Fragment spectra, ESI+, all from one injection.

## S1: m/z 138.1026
54.0345 7 C3H4N+ (loss of C4H8N2)
56.0502 37 C3H6N+ (loss of C4H6N2)
57.0455 8 C2H5N2+ (loss of C5H7N)
57.9355 5
58.0295 20
58.0659 6 C3H8N+ (loss of C4H4N2)
68.0501 12 C4H6N+ (loss of C3H6N2)
69.0453 7 C3H5N2+ (loss of C4H7N)
70.0657 15 C4H8N+ (loss of C3H4N2)
71.0609 5 C3H7N2+ (loss of C4H5N)
80.0500 10 C5H6N+ (loss of C2H6N2)
81.0455 10 C4H5N2+ (loss of C3H7N)
82.0656 8 C5H8N+ (loss of C2H4N2)
83.0609 9 C4H7N2+ (loss of C3H5N)
94.0654 6 C6H8N+ (loss of CH4N2)
95.0607 24 C5H7N2+ (loss of C2H5N)
96.0560 16 C4H6N3+ (loss of C3H6)
96.0686 7
96.0811 7 C6H10N+ (loss of CH2N2)
97.0640 5
97.0765 30 C5H9N2+ (loss of C2H3N)
98.0477 6
98.0716 89 C4H8N3+ (loss of C3H4)
98.0967 4 C6H12N+ (loss of CN2)
99.0556 19
109.0763 13 C6H9N2+ (loss of CH3N)
110.0716 19 C5H8N3+ (loss of C2H4)
111.0557 4
111.0919 5 C6H11N2+ (loss of HCN)
112.0873 6 C5H10N3+ (loss of C2H2)
116.9721 18
121.0762 19 C7H9N2+ (loss of NH3)
122.0714 51 C6H8N3+ (loss of CH4)
123.0915 5
136.0870 23
138.1025 100 C7H12N3+ precursor
Call: Composition C7H12N3+; not identified further. Eluted at 5.4 min.

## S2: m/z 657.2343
60.0451 34 C2H6NO+
67.0549 10 C5H7+
69.0704 4 C5H9+
70.0657 20 C4H8N+
72.0815 10 C4H10N+
80.0501 5 C5H6N+
82.0658 5 C5H8N+
84.0449 43 C4H6NO+
84.0814 10 C5H10N+
86.0968 17 C5H12N+
96.0449 20 C5H6NO+
97.0287 12 C5H5O2+
98.0604 25 C5H8NO+
121.0286 68 C7H5O2+
122.0600 4 C7H8NO+
123.0441 4 C7H7O2+
126.0550 54 C6H8NO2+
136.0391 4 C7H6NO2+
138.0549 49 C7H8NO2+
144.0657 36 C6H10NO3+
150.0548 4 C8H8NO2+
151.0388 15 C8H7O3+
167.0338 22 C8H7O4+
168.0656 9 C8H10NO3+
178.0499 5 C9H8NO3+
179.0341 11 C9H7O4+
186.0760 43 C8H12NO4+
197.0443 13 C9H9O5+
204.0867 66 C8H14NO5+
205.0900 4
264.2682 14 C18H34N+
265.2733 4
274.0919 100 C11H16NO7+
275.0949 6
292.1025 31 C11H18NO8+
366.1388 14 C14H24NO10+
Call: Composition C25H41N2O18+; not identified further. Eluted at 5.7 min.

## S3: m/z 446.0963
55.0550 24 C4H7+
57.0705 13 C4H9+
57.9355 27
59.9308 20
60.0452 42 C2H6NO+
67.0548 26 C5H7+
69.0340 10 C4H5O+
69.0705 25 C5H9+
70.0658 28 C4H8N+
73.0290 10 C3H5O2+
81.0705 24 C6H9+
83.0862 11 C6H11+
84.0449 42 C4H6NO+
84.0814 7 C5H10N+
85.0288 11 C4H5O2+
86.0967 22 C5H12N+
95.0857 23 C7H11+
96.0447 41 C5H6NO+
97.0286 24 C5H5O2+
98.0601 27 C5H8NO+
108.0448 7 C6H6NO+
109.1012 8 C8H13+
115.9642 67
126.0550 58 C6H8NO2+
127.0391 9 C6H7O3+
138.0549 100 C7H8NO2+
139.9873 8
144.0655 82 C6H10NO3+
156.9900 7
186.0762 80 C8H12NO4+
204.0868 65 C8H14NO5+
213.9292 8 C2NO9S+
228.9389 10
238.8954 7
308.9082 8
366.1388 46 C14H24NO10+ (loss of SO3)
Call: Composition C14H24NO13S+; not identified further. Eluted at 5.7 min.

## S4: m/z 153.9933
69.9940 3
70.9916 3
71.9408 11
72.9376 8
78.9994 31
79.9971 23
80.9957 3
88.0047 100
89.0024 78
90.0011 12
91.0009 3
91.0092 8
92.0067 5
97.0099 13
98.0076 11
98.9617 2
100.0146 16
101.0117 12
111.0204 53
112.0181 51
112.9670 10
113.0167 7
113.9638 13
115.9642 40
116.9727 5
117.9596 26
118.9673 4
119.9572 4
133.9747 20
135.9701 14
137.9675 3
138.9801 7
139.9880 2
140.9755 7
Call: Unassigned. Eluted at 5.7 min.

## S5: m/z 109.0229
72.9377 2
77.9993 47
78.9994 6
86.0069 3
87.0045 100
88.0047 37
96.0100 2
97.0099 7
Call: Not annotated. Eluted at 5.8 min.

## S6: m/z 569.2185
56.0502 2
60.0451 19 C2H6NO+
70.0659 13 C4H8N+
72.0816 13 C4H10N+
81.0342 8 C5H5O+
82.0659 3
84.0449 36 C4H6NO+
84.0813 18 C5H10N+
84.9165 2
86.0970 11 C5H12N+
96.0447 23 C5H6NO+
97.0289 5 C5H5O2+
98.0605 16 C5H8NO+
102.0551 2
108.0450 3
109.0283 3
110.0718 8
112.0506 2
120.0811 4
126.0550 61 C6H8NO2+
129.1020 9 C6H13N2O+
138.0549 88 C7H8NO2+
139.0583 5
144.0654 50 C6H10NO3+
152.0565 4
168.0658 16 C8H10NO3+
186.0759 54 C8H12NO4+
187.0783 3
204.0864 100 C8H14NO5+
205.0900 9
366.1381 5
Call: Composition C22H37N2O15+; not identified further. Class: Organooxygen compounds. Eluted at 6.1 min.

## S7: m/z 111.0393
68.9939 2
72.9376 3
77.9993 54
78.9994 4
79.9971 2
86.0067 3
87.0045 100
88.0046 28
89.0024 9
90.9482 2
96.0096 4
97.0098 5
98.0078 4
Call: No confident match or formula. Eluted at 6.1 min.

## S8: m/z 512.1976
57.0342 6 C3H5O+
70.0659 3
72.0814 3
75.0448 16 C3H7O2+
81.0341 3
83.0498 2
84.0449 8 C4H6NO+
84.0812 3
85.0289 7 C4H5O2+
86.0970 2
96.0447 12 C5H6NO+
97.0285 2
98.0601 4
112.0510 3
126.0549 11 C6H8NO2+
136.0617 7
138.0550 100 C7H8NO2+
139.0584 7
144.0651 11 C6H10NO3+
152.0566 11
168.0656 27 C8H10NO3+
186.0758 16 C8H12NO4+
204.0867 41 C8H14NO5+
299.8870 2
366.1386 8 C14H24NO10+
512.1964 8 C20H34NO14+ precursor
Call: Composition C20H34NO14+; not identified further. Eluted at 6.1 min.

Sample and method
Source: Mus musculus
Acquired on: Q Exactive
Method: C8 column, positive mode, Q Exactive
Run type: standard
Dataset: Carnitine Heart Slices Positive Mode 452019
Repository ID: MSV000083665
